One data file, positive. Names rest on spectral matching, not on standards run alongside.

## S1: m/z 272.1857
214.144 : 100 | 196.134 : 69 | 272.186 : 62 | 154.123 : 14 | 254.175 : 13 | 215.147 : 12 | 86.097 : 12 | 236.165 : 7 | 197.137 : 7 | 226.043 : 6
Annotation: Likely formula C14H25NO4 ([M+H]+, ion C14H26NO4+). Observed at 2.1 min.
Fragment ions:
- 86.097 C5H12N+ (C9H14O4 lost)
- 154.123 C9H16NO+ (C5H10O3 lost)
- 196.134 C11H18NO2+ (C3H8O2 lost)
- 214.144 C11H20NO3+ (C3H6O lost)
- 236.165 C14H22NO2+ (2 H2O lost)
- 254.175 C14H24NO3+ (H2O lost)
- 272.186 C14H26NO4+ precursor

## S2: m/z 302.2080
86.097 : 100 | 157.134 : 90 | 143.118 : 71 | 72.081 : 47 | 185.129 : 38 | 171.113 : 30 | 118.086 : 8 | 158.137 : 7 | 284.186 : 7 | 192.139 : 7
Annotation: Likely formula C14H27N3O4 ([M+H]+, ion C14H28N3O4+). Observed at 2.1 min.
Ranked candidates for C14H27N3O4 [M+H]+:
- Ala-Val-Ile, CCC(C)C(NC(=O)C(NC(=O)C(C)N)C(C)C)C(=O)O 17%
- Ala-Val-Leu, CC(C)CC(NC(=O)C(NC(=O)C(C)N)C(C)C)C(=O)O 12%
- none of these 71%
Fragment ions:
- 72.081 C4H10N+
- 86.097 C5H12N+
- 118.086 C5H12NO2+ (C9H16N2O2 lost)
- 143.118 C7H15N2O+ (C7H13NO3 lost)
- 157.134 C8H17N2O+ (C6H11NO3 lost)
- 171.113 C8H15N2O2+ (C6H13NO2 lost)
- 185.129 C9H17N2O2+ (C5H11NO2 lost)
- 192.139 C12H18NO+ (C2H10N2O3 lost)

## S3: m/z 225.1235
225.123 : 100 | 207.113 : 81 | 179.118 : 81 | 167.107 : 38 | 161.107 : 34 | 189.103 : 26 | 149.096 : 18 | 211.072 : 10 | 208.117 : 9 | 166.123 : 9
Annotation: Likely formula C11H16N2O3 ([M+H]+, ion C11H17N2O3+). Observed at 2.2 min.
Fragment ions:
- 149.096 C10H13O+ (CH4N2O2 lost)
- 161.107 C10H13N2+ (CH2O2 + H2O lost)
- 166.123 C10H16NO+ (CHNO2 lost)
- 167.107 C10H15O2+ (CH2N2O lost)
- 179.118 C10H15N2O+ (CH2O2 lost)
- 189.103 C11H13N2O+ (2 H2O lost)
- 207.113 C11H15N2O2+ (H2O lost)
- 225.123 C11H17N2O3+ precursor

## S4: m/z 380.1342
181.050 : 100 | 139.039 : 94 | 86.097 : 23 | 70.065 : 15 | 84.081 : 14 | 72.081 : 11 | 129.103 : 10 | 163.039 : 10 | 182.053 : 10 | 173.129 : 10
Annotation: Ion formula C18H22NO8+; adduct and structure open. Observed at 2.2 min.
Fragment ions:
- 139.039 C7H7O3+
- 163.039 C9H7O3+
- 181.050 C9H9O4+ (C9H13NO4 lost)

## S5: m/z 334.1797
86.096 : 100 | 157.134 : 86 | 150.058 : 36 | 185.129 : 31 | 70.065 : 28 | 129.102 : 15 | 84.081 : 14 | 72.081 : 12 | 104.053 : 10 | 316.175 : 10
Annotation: Likely formula C14H27N3O4S ([M+H]+, ion C14H28N3O4S+). Observed at 2.2 min.
Ranked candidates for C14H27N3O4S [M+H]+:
- Ala-Ile-Met, CCC(C)C(NC(=O)C(C)N)C(=O)NC(CCSC)C(=O)O 30%
- Ala-Leu-Met, CSCCC(NC(=O)C(CC(C)C)NC(=O)C(C)N)C(=O)O 8%
- none of these 62%
Fragment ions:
- 70.065 C4H8N+
- 72.081 C4H10N+
- 84.081 C5H10N+
- 86.096 C5H12N+
- 104.053 C4H10NS+
- 129.102 C6H13N2O+
- 150.058 C5H12NO2S+ (C9H16N2O2 lost)
- 157.134 C8H17N2O+ (C6H11NO3S lost)
- 185.129 C9H17N2O2+ (C5H11NO2S lost)

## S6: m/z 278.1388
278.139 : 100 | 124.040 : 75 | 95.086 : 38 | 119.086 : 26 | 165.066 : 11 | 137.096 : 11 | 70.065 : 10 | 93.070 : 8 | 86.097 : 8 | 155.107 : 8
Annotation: Ion formula C15H20NO4+; adduct and structure open. Observed at 2.2 min.
Fragment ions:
- 70.065 C4H8N+
- 86.097 C5H12N+ (C10H8O4 lost)
- 93.070 C7H9+ (C8H11NO4 lost)
- 95.086 C7H11+ (C8H9NO4 lost)
- 119.086 C9H11+ (C6H9NO4 lost)
- 124.040 C6H6NO2+ (C9H14O2 lost)
- 137.096 C9H13O+ (C6H7NO3 lost)
- 155.107 C9H15O2+ (C6H5NO2 lost)
- 278.139 C15H20NO4+ precursor

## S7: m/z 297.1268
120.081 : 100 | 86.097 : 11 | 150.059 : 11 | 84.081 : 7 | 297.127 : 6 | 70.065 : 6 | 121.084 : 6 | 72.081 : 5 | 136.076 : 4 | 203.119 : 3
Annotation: C14H20N2O3S, [M+H]+: H-Phe-Met-OH or an isomer (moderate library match). CSCCC(NC(=O)C(N)Cc1ccccc1)C(=O)O. (Organic acids and derivatives > Carboxylic acids and derivatives). Observed at 2.2 min.
Fragment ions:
- 70.065 C4H8N+
- 72.081 C4H10N+
- 84.081 C5H10N+
- 86.097 C5H12N+
- 120.081 C8H10N+ (C6H11NO3S lost)
- 136.076 C8H10NO+ (C6H11NO2S lost)
- 150.059 C5H12NO2S+ (C9H9NO lost)
- 203.119 C12H15N2O+ (C2H6O2S lost)
- 297.127 C14H21N2O3S+ precursor

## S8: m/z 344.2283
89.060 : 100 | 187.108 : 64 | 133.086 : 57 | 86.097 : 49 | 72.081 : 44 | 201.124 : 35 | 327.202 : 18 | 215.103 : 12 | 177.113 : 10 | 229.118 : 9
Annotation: Ion formula C14H34NO8+; adduct and structure open. Likely class: Organooxygen compounds. Observed at 2.2 min.
Fragment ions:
- 89.060 C4H9O2+
- 133.086 C6H13O3+
- 177.113 C8H17O4+ (C6H17NO4 lost)
- 327.202 C14H31O8+ (NH3 lost)

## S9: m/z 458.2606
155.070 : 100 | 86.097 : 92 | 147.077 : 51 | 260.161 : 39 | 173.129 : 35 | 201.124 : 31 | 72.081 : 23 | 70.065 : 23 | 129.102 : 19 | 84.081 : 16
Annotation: Ion formula C20H36N5O7+; adduct and structure open. This ion alone may not settle the call. Observed at 2.2 min.
Fragment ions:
- 70.065 C4H8N+
- 72.081 C4H10N+
- 84.081 C5H10N+
- 86.097 C5H12N+
- 129.102 C6H13N2O+
- 147.077 C5H11N2O3+
- 155.070 C8H11O3+
- 173.129 C8H17N2O2+
- 201.124 C9H17N2O3+
- 260.161 C11H22N3O4+ (C9H14N2O3 lost)

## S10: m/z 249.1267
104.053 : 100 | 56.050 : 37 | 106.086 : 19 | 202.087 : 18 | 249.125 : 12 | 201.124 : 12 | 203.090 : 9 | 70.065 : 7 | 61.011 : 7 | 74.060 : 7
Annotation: Likely formula C10H20N2O3S ([M+H]+, ion C10H21N2O3S+). Likely class: Carboxylic acids and derivatives. Observed at 2.2 min.
Ranked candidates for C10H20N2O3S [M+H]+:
- met-val, CSCCC(N)C(=O)NC(C(=O)O)C(C)C 31%
- none of these 69%
Fragment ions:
- 56.050 C3H6N+ (C7H15NO3S lost)
- 61.011 C2H5S+ (C8H16N2O3 lost)
- 70.065 C4H8N+ (C6H13NO3S lost)
- 74.060 C3H8NO+ (C7H13NO2S lost)
- 104.053 C4H10NS+ (C6H11NO3 lost)
- 106.086 C4H12NO2+ (C6H9NOS lost)
- 201.124 C9H17N2O3+ (CH4S lost)
- 249.125 C10H21N2O3S+ precursor

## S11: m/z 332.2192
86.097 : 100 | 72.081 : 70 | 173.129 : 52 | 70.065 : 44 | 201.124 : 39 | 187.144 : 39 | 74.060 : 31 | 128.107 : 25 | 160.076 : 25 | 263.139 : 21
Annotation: Likely formula C15H29N3O5 ([M+H]+, ion C15H30N3O5+). Observed at 2.3 min.
Fragment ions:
- 70.065 C4H8N+
- 72.081 C4H10N+
- 74.060 C3H8NO+
- 86.097 C5H12N+
- 128.107 C7H14NO+
- 160.076 C10H10NO+ (C5H20N2O4 lost)
- 173.129 C8H17N2O2+ (C7H13NO3 lost)
- 187.144 C9H19N2O2+ (C6H11NO3 lost)
- 201.124 C9H17N2O3+ (C6H13NO2 lost)

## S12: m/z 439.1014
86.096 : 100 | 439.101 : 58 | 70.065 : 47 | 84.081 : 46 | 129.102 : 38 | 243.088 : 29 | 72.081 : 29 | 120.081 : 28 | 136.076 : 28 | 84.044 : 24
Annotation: Likely formula C17H19N4O8P ([M+H]+, ion C17H20N4O8P+). Likely class: Pteridines and derivatives. Observed at 2.3 min.
Ranked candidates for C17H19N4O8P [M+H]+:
- Cc1cc2nc3c(O)nc(=O)nc-3n(CC(O)C(O)C3COP(=O)(O)O3)c2cc1C 14%
- Cc1cc2nc3c(=O)[nH]c(=O)nc-3n(CC(O)C3OP(=O)(O)OCC3O)c2cc1C (in silico) 3%
- none of these 83%
Fragment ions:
- 70.065 C4H8N+
- 72.081 C4H10N+
- 84.044 C4H6NO+
- 84.081 C5H10N+
- 86.096 C5H12N+
- 120.081 C8H10N+
- 129.102 C6H13N2O+
- 136.076 C8H10NO+
- 439.101 C17H20N4O8P+ precursor

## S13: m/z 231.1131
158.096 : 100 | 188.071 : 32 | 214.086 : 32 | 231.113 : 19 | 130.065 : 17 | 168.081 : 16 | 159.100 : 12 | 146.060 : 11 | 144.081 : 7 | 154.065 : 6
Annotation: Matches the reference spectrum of Tetrahydroharman-3-carboxylic acid. Formula C13H14N2O2, ion [M+H]+, structure CC1NC(C(=O)O)Cc2c1[nH]c1ccccc21. Belongs to Harmala alkaloids. Observed at 2.3 min.
Fragment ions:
- 130.065 C9H8N+ indolylmethyl (quinolinium)
- 144.081 C10H10N+ (C3H5NO2 lost)
- 146.060 C9H8NO+ (C4H7NO lost)
- 154.065 C11H8N+ (C2H7NO2 lost)
- 158.096 C11H12N+ (C2H3NO2 lost)
- 168.081 C12H10N+ (CH5NO2 lost)
- 188.071 C11H10NO2+ (C2H5N lost)
- 214.086 C13H12NO2+ (NH3 lost)
- 231.113 C13H15N2O2+ precursor

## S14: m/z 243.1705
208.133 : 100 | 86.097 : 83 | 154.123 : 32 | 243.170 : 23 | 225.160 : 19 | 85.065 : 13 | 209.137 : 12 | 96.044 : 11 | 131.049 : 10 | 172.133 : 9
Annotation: Ion formula C12H23N2O3+; adduct and structure open. Observed at 2.3 min.
Fragment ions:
- 85.065 C5H9O+ (C7H14N2O2 lost)
- 86.097 C5H12N+ (C7H11NO3 lost)
- 96.044 C5H6NO+ (C7H17NO2 lost)
- 131.049 C9H7O+ (C3H16N2O2 lost)
- 154.123 C9H16NO+ (C3H7NO2 lost)
- 172.133 C9H18NO2+ (C3H5NO lost)
- 208.133 C12H18NO2+ (H2O + NH3 lost)
- 225.160 C12H21N2O2+ (H2O lost)
- 243.170 C12H23N2O3+ precursor

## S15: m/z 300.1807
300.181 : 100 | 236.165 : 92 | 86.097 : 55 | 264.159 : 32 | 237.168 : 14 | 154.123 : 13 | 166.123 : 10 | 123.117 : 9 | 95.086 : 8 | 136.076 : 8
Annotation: Ion formula C15H26NO5+; adduct and structure open. Observed at 2.3 min.
Fragment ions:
- 86.097 C5H12N+
- 95.086 C7H11+
- 123.117 C9H15+ (C6H11NO5 lost)
- 136.076 C8H10NO+ (C7H16O4 lost)
- 154.123 C9H16NO+ (C6H10O4 lost)
- 166.123 C10H16NO+ (C5H10O4 lost)
- 236.165 C14H22NO2+ (CH2O2 + H2O lost)
- 264.159 C15H22NO3+ (2 H2O lost)
- 300.181 C15H26NO5+ precursor

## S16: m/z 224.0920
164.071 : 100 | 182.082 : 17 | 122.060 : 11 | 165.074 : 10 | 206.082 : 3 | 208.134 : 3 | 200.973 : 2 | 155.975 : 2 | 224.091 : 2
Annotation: Likely formula C11H13NO4 ([M+H]+, ion C11H14NO4+). Likely class: Phenylpropanoic acids. Observed at 2.3 min.
Ranked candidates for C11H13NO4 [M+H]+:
- 3-(3-acetamido-4-hydroxyphenyl)propanoic acid, CC(=O)Nc1cc(CCC(=O)O)ccc1O 26%
- none of these 74%
Fragment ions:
- 122.060 C7H8NO+ (C4H6O3 lost)
- 164.071 C9H10NO2+ (C2H4O2 lost)
- 182.082 C9H12NO3+ (C2H2O lost)
- 224.091 C11H14NO4+ precursor

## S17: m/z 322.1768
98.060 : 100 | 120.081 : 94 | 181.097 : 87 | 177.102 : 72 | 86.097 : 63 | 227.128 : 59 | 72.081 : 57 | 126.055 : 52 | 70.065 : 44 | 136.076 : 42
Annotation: Likely formula C16H23N3O4 ([M+H]+, ion C16H24N3O4+). Observed at 2.3 min.
Fragment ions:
- 70.065 C4H8N+
- 72.081 C4H10N+
- 86.097 C5H12N+
- 98.060 C5H8NO+
- 120.081 C8H10N+
- 126.055 C6H8NO2+ (C10H16N2O2 lost)
- 136.076 C8H10NO+ (C8H14N2O3 lost)
- 177.102 C10H13N2O+ (C6H11NO3 lost)
- 181.097 C9H13N2O2+ (C7H11NO2 lost)
- 227.128 C12H19O4+ (C4H5N3 lost)

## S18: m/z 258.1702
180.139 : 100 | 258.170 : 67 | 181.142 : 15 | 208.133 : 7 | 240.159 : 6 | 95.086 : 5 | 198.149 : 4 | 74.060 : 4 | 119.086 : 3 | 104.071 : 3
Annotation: Likely formula C13H23NO4 ([M+H]+, ion C13H24NO4+). Likely class: Carboxylic acids and derivatives. Observed at 2.4 min.
Ranked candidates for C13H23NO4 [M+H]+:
- COC(=O)C(C)NCC1(CC(=O)O)CCCCC1 (in silico) 19%
- none of these 81%
Fragment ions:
- 95.086 C7H11+ (C6H13NO4 lost)
- 180.139 C11H18NO+ (C2H6O3 lost)
- 208.133 C12H18NO2+ (CH6O2 lost)
- 240.159 C13H22NO3+ (H2O lost)
- 258.170 C13H24NO4+ precursor

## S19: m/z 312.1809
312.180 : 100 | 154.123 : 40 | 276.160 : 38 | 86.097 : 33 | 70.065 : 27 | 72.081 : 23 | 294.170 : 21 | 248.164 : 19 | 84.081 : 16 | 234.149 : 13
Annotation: Ion formula C16H26NO5+; adduct and structure open. Observed at 2.4 min.
Fragment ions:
- 70.065 C4H8N+
- 72.081 C4H10N+
- 84.081 C5H10N+
- 86.097 C5H12N+
- 154.123 C9H16NO+ (C7H10O4 lost)
- 234.149 C14H20NO2+ (C2H6O3 lost)
- 248.164 C15H22NO2+ (CH2O2 + H2O lost)
- 276.160 C16H22NO3+ (2 H2O lost)
- 294.170 C16H24NO4+ (H2O lost)
- 312.180 C16H26NO5+ precursor

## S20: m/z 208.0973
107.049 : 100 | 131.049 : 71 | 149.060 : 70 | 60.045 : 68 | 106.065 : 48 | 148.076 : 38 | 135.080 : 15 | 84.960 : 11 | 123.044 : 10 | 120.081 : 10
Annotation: Likely formula C11H13NO3 ([M+H]+, ion C11H14NO3+). Observed at 2.4 min.
Ranked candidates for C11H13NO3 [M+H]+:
- 3-acetamido-3-phenylpropanoic acid, CC(=O)NC(CC(=O)O)c1ccccc1 30%
- none of these 70%
Fragment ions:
- 60.045 C2H6NO+ (C9H8O2 lost)
- 106.065 C7H8N+ (C4H6O3 lost)
- 107.049 C7H7O+ (C4H7NO2 lost)
- 120.081 C8H10N+ (C3H4O3 lost)
- 123.044 C7H7O2+ (C4H7NO lost)
- 131.049 C9H7O+ (C2H7NO2 lost)
- 135.080 C9H11O+ (C2H3NO2 lost)
- 148.076 C9H10NO+ (C2H4O2 lost)
- 149.060 C9H9O2+ (C2H5NO lost)

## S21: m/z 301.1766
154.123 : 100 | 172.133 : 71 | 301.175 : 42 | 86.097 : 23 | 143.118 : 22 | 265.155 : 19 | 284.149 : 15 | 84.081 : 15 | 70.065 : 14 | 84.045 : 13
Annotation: Likely formula C14H24N2O5 ([M+H]+, ion C14H25N2O5+). Likely class: Carboxylic acids and derivatives. Observed at 2.4 min.
Ranked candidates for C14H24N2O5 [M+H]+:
- NC(CCC(=O)NCC1(CC(=O)O)CCCCC1)C(=O)O (in silico) 12%
- none of these 88%
Fragment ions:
- 70.065 C4H8N+
- 84.045 C4H6NO+
- 84.081 C5H10N+
- 86.097 C5H12N+
- 143.118 C7H15N2O+ (C7H10O4 lost)
- 154.123 C9H16NO+ (C5H9NO4 lost)
- 172.133 C9H18NO2+ (C5H7NO3 lost)
- 265.155 C14H21N2O3+ (2 H2O lost)
- 284.149 C14H22NO5+ (NH3 lost)
- 301.175 C14H25N2O5+ precursor

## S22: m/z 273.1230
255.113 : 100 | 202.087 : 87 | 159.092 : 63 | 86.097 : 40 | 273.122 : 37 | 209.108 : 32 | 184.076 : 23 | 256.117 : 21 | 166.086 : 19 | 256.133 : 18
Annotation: Likely formula C15H16N2O3 ([M+H]+, ion C15H17N2O3+). Observed at 2.4 min.
Fragment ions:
- 86.097 C5H12N+ (C10H5NO3 lost)
- 159.092 C10H11N2+ (C5H6O3 lost)
- 166.086 C9H12NO2+ (C6H5NO lost)
- 184.076 C12H10NO+ (C3H7NO2 lost)
- 202.087 C12H12NO2+ (C3H5NO lost)
- 209.108 C14H13N2+ (CH2O2 + H2O lost)
- 255.113 C15H15N2O2+ (H2O lost)
- 273.122 C15H17N2O3+ precursor

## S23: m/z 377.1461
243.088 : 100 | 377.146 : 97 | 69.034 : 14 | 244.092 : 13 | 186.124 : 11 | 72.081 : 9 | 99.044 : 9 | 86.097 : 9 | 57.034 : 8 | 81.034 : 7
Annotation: C17H20N4O6, [M+H]+: Riboflavin or an isomer (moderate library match). Cc1cc2nc3c(=O)[nH]c(=O)nc-3n(CC(O)C(O)C(O)CO)c2cc1C. Class: Organoheterocyclic compounds / Pteridines and derivatives. Observed at 2.4 min.
Fragment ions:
- 57.034 C3H5O+
- 69.034 C4H5O+
- 81.034 C5H5O+
- 99.044 C5H7O2+
- 243.088 C12H11N4O2+ (C5H10O4 lost)
- 377.146 C17H21N4O6+ precursor

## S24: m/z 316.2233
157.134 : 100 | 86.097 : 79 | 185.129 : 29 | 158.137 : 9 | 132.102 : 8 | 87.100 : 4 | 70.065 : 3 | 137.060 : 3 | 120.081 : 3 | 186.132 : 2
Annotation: Likely formula C15H29N3O4 ([M+H]+, ion C15H30N3O4+). Observed at 2.5 min.
Ranked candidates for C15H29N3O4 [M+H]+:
- Ala-Ile-Ile, CCC(C)C(NC(=O)C(NC(=O)C(C)N)C(C)CC)C(=O)O 8%
- Ala-Ile-Leu, CCC(C)C(NC(=O)C(C)N)C(=O)NC(CC(C)C)C(=O)O 6%
- Ala-Leu-Ile, CCC(C)C(NC(=O)C(CC(C)C)NC(=O)C(C)N)C(=O)O 5%
- Ala-Leu-Leu, CC(C)CC(NC(=O)C(CC(C)C)NC(=O)C(C)N)C(=O)O 3%
- none of these 78%
Fragment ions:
- 86.097 C5H12N+
- 132.102 C6H14NO2+ (C9H16N2O2 lost)
- 157.134 C8H17N2O+ (C7H13NO3 lost)
- 185.129 C9H17N2O2+ (C6H13NO2 lost)

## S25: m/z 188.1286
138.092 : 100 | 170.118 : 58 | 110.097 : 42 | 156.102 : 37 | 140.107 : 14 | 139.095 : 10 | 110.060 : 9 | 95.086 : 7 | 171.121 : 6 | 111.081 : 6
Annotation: Likely formula C9H17NO3 ([M+H]+, ion C9H18NO3+). Observed at 2.5 min.
Fragment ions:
- 95.086 C7H11+ (C2H7NO3 lost)
- 110.060 C6H8NO+ (C3H10O2 lost)
- 110.097 C7H12N+ (C2H6O3 lost)
- 111.081 C7H11O+ (C2H7NO2 lost)
- 138.092 C8H12NO+ (CH6O2 lost)
- 140.107 C8H14NO+ (CH4O2 lost)
- 156.102 C8H14NO2+ (CH4O lost)
- 170.118 C9H16NO2+ (H2O lost)

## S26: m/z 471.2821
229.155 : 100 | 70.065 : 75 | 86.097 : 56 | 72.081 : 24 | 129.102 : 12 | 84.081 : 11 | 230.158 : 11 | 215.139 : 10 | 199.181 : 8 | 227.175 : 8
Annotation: Ion formula C22H39N4O7+; adduct and structure open. Observed at 2.5 min.
Fragment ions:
- 70.065 C4H8N+
- 72.081 C4H10N+
- 84.081 C5H10N+
- 86.097 C5H12N+
- 129.102 C6H13N2O+
- 199.181 C11H23N2O+
- 215.139 C10H19N2O3+
- 227.175 C12H23N2O2+
- 229.155 C11H21N2O3+

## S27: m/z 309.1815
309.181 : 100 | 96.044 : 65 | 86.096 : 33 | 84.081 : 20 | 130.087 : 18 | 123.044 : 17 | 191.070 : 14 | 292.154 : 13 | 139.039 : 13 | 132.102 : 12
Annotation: Best ion formula, uncertain: C16H25N2O4+. Likely class: Carboxylic acids and derivatives. Observed at 2.5 min.
Fragment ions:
- 84.081 C5H10N+
- 86.096 C5H12N+
- 96.044 C5H6NO+
- 123.044 C7H7O2+ (C9H18N2O2 lost)
- 130.087 C6H12NO2+ (C10H13NO2 lost)
- 132.102 C6H14NO2+ (C10H11NO2 lost)
- 139.039 C7H7O3+ (C9H18N2O lost)
- 191.070 C11H11O3+ (C5H14N2O lost)
- 292.154 C16H22NO4+ (NH3 lost)
- 309.181 C16H25N2O4+ precursor

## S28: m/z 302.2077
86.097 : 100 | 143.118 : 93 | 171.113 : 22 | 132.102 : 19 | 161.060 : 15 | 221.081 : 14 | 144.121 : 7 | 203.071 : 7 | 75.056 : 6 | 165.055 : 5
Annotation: Likely formula C14H27N3O4 ([M+H]+, ion C14H28N3O4+). Observed at 2.5 min.
Ranked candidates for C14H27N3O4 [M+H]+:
- Gly-Ile-Ile, CCC(C)C(NC(=O)C(NC(=O)CN)C(C)CC)C(=O)O 17%
- Gly-Leu-Ile, CCC(C)C(NC(=O)C(CC(C)C)NC(=O)CN)C(=O)O 5%
- Gly-Ile-Leu, CCC(C)C(NC(=O)CN)C(=O)NC(CC(C)C)C(=O)O 4%
- none of these 74%
Fragment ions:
- 75.056 C2H7N2O+
- 86.097 C5H12N+
- 132.102 C6H14NO2+ (C8H14N2O2 lost)
- 143.118 C7H15N2O+ (C7H13NO3 lost)
- 161.060 C10H9O2+ (C4H19N3O2 lost)
- 165.055 C9H9O3+ (C5H19N3O lost)
- 171.113 C8H15N2O2+ (C6H13NO2 lost)

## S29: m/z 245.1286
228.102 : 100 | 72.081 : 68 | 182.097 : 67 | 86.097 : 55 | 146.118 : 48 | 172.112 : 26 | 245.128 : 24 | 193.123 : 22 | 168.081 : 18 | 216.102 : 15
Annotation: Ion formula C14H17N2O2+; adduct and structure open. Observed at 2.6 min.
Fragment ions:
- 72.081 C4H10N+ (C10H7NO2 lost)
- 86.097 C5H12N+ (C9H5NO2 lost)
- 168.081 C12H10N+ (C2H7NO2 lost)
- 172.112 C12H14N+ (C2H3NO2 lost)
- 182.097 C13H12N+ (CH5NO2 lost)
- 216.102 C13H14NO2+ (CH3N lost)
- 228.102 C14H14NO2+ (NH3 lost)
- 245.128 C14H17N2O2+ precursor

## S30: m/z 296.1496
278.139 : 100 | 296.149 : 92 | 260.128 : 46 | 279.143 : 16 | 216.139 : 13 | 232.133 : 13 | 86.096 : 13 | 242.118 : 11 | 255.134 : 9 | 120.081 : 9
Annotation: Likely formula C15H21NO5 ([M+H]+, ion C15H22NO5+). Observed at 2.6 min.
Fragment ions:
- 86.096 C5H12N+
- 120.081 C8H10N+ (C7H12O5 lost)
- 216.139 C14H18NO+ (CH4O4 lost)
- 232.133 C14H18NO2+ (CH2O2 + H2O lost)
- 242.118 C15H16NO2+ (3 H2O lost)
- 260.128 C15H18NO3+ (2 H2O lost)
- 278.139 C15H20NO4+ (H2O lost)
- 296.149 C15H22NO5+ precursor

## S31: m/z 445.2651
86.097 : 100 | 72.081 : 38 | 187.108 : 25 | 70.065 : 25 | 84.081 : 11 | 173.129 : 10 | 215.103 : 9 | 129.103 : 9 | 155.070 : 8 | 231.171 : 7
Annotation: Likely formula C20H36N4O7 ([M+H]+, ion C20H37N4O7+). Observed at 2.6 min.
Fragment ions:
- 70.065 C4H8N+
- 72.081 C4H10N+
- 84.081 C5H10N+
- 86.097 C5H12N+
- 129.103 C6H13N2O+
- 155.070 C8H11O3+
- 173.129 C8H17N2O2+
- 187.108 C8H15N2O3+
- 215.103 C9H15N2O4+
- 231.171 C11H23N2O3+

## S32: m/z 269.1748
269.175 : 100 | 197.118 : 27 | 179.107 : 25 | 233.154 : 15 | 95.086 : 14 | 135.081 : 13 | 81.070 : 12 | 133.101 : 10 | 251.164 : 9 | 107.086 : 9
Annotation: Formula C15H24O4 ([M+H]+), rings plus double bonds: 4. No structure assigned. Observed at 2.6 min.
Fragment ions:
- 81.070 C6H9+ (C9H16O4 lost)
- 95.086 C7H11+ (C8H14O4 lost)
- 107.086 C8H11+ (C7H14O4 lost)
- 133.101 C10H13+ (C5H12O4 lost)
- 135.081 C9H11O+ (C6H14O3 lost)
- 179.107 C11H15O2+ (C4H10O2 lost)
- 197.118 C11H17O3+ (C4H8O lost)
- 233.154 C15H21O2+ (2 H2O lost)
- 251.164 C15H23O3+ (H2O lost)
- 269.175 C15H25O4+ precursor

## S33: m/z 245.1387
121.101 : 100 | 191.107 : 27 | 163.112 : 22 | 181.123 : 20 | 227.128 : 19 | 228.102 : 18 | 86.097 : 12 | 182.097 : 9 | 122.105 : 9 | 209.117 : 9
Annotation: Formula only (level 4): C12H20O5, [M+H]+. Observed at 2.6 min.
Fragment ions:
- 121.101 C9H13+ (C3H8O5 lost)
- 163.112 C11H15O+ (CH6O4 lost)
- 181.123 C11H17O2+ (CH2O2 + H2O lost)
- 191.107 C12H15O2+ (3 H2O lost)
- 209.117 C12H17O3+ (2 H2O lost)
- 227.128 C12H19O4+ (H2O lost)

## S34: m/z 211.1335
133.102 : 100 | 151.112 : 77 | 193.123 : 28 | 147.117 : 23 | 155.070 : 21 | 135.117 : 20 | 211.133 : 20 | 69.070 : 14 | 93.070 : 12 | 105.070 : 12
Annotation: Level 2: Jasmonic acid | C12H18O3 | [M+H]+ | CCC=CCC1C(=O)CCC1CC(=O)O. Class: Fatty Acyls. Observed at 2.6 min.
Fragment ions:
- 69.070 C5H9+ (piece *CC=CCC)
- 93.070 C7H9+ (C5H10O3 lost)
- 105.070 C8H9+ (C4H10O3 lost)
- 133.102 C10H13+ (C2H6O3 lost)
- 147.117 C11H15+ (CH2O2 + H2O lost)
- 151.112 C10H15O+ (piece *C1CCC(=O)C1CC=CCC)
- 155.070 C8H11O3+ (piece *CC1C(=O)CCC1CC(=O)O)
- 193.123 C12H17O2+ (H2O lost)
- 211.133 C12H19O3+ precursor

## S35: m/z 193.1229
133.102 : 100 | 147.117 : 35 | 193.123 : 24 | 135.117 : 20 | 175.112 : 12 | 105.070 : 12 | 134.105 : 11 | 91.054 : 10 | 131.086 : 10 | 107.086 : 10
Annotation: Ion formula C12H17O2+; adduct and structure open. Observed at 2.6 min.
Ranked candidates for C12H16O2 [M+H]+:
- CC(=O)OC1CC2CC1C1CC=CC21 21%
- C=C(C)C1C=CC2(C)OC(=O)CC2C1 6%
- none of these 73%
Fragment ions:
- 91.054 C7H7+ (C5H10O2 lost)
- 105.070 C8H9+ (C4H8O2 lost)
- 107.086 C8H11+ (C4H6O2 lost)
- 131.086 C10H11+ (C2H6O2 lost)
- 133.102 C10H13+ (C2H4O2 lost)
- 135.117 C10H15+ (C2H2O2 lost)
- 147.117 C11H15+ (CH2O2 lost)
- 175.112 C12H15O+ (H2O lost)
- 193.123 C12H17O2+ precursor

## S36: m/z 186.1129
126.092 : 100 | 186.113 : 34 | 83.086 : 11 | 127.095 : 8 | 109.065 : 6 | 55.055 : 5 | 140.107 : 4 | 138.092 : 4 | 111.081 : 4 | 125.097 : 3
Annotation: Likely formula C9H15NO3 ([M+H]+, ion C9H16NO3+). Observed at 2.6 min.
Fragment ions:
- 55.055 C4H7+ (C5H9NO3 lost)
- 83.086 C6H11+ (C3H5NO3 lost)
- 109.065 C7H9O+ (C2H7NO2 lost)
- 126.092 C7H12NO+ (C2H4O2 lost)
- 186.113 C9H16NO3+ precursor

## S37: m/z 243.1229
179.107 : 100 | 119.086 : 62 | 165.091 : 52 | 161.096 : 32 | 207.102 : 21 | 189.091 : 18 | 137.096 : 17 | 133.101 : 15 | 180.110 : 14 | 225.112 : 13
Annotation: Ion formula C12H19O5+; adduct and structure open. Observed at 2.6 min.
Fragment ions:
- 119.086 C9H11+ (C3H8O5 lost)
- 133.101 C10H13+ (C2H6O5 lost)
- 137.096 C9H13O+ (C3H6O4 lost)
- 161.096 C11H13O+ (CH6O4 lost)
- 165.091 C10H13O2+ (C2H6O3 lost)
- 179.107 C11H15O2+ (CH2O2 + H2O lost)
- 189.091 C12H13O2+ (3 H2O lost)
- 207.102 C12H15O3+ (2 H2O lost)
- 225.112 C12H17O4+ (H2O lost)

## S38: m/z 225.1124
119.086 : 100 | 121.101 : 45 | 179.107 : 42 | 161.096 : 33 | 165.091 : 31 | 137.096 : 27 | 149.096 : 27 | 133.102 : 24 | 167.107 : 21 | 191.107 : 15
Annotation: Ion formula C12H17O4+; adduct and structure open. Observed at 2.7 min.
Fragment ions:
- 119.086 C9H11+ (C3H6O4 lost)
- 121.101 C9H13+ (C3H4O4 lost)
- 133.102 C10H13+ (C2H4O4 lost)
- 137.096 C9H13O+ (C3H4O3 lost)
- 149.096 C10H13O+ (C2H4O3 lost)
- 161.096 C11H13O+ (CH2O2 + H2O lost)
- 165.091 C10H13O2+ (C2H4O2 lost)
- 167.107 C10H15O2+ (C2H2O2 lost)
- 179.107 C11H15O2+ (CH2O2 lost)
